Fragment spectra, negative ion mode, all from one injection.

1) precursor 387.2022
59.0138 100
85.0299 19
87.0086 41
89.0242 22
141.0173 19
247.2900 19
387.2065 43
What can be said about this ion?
The ion is C19H31O8-. RT = 258 s Energy setting: 30.
Peak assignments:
59.0138 C2H3O2-
85.0299 C4H5O2-
87.0086 C3H3O3-
89.0242 C3H5O3-
387.2065 C19H31O8- precursor

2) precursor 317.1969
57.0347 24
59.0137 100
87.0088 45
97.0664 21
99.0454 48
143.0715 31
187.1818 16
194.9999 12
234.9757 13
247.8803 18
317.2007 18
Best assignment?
The ion is C16H29O6-. RT = 258 s Energy setting: 30.
Peak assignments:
57.0347 C3H5O-
59.0137 C2H3O2-
87.0088 C3H3O3-
97.0664 C6H9O-
99.0454 C5H7O2-
143.0715 C7H11O3-
317.2007 C16H29O6- precursor

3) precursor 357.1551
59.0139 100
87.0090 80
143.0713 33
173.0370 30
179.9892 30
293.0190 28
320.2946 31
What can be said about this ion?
The ion is C17H25O8-. RT = 260 s Energy setting: 30.
Peak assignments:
59.0139 C2H3O2-
87.0090 C3H3O3-
143.0713 C7H11O3-

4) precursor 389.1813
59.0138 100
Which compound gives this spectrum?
The ion is C18H29O9-. RT = 259 s Energy setting: 30.
Peak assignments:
59.0138 C2H3O2-

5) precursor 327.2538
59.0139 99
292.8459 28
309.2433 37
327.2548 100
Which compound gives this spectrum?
The ion is C19H35O4-. RT = 258 s Energy setting: 30.
Peak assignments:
59.0139 C2H3O2-
309.2433 C19H33O3-
327.2548 C19H35O4- precursor

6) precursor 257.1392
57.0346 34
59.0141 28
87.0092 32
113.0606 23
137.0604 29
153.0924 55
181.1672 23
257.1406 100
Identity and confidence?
The ion is C13H21O5-. RT = 258 s Energy setting: 30.
Peak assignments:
57.0346 C3H5O-
59.0141 C2H3O2-
87.0092 C3H3O3-
113.0606 C6H9O2-
137.0604 C8H9O2-
153.0924 C9H13O2-
257.1406 C13H21O5- precursor

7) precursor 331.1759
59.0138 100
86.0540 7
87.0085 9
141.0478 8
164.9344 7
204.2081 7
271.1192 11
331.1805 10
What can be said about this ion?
The ion is C16H27O7-. RT = 258 s Energy setting: 30.
Peak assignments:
59.0138 C2H3O2-
87.0085 C3H3O3-
271.1192 C13H19O6-

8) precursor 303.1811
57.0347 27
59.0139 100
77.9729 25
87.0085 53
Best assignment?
The ion is C15H27O6-. RT = 259 s Energy setting: 30.
Peak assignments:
57.0347 C3H5O-
59.0139 C2H3O2-
87.0085 C3H3O3-

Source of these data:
MS platform: Thermo Orbitrap ID-X Tribrid
Sample: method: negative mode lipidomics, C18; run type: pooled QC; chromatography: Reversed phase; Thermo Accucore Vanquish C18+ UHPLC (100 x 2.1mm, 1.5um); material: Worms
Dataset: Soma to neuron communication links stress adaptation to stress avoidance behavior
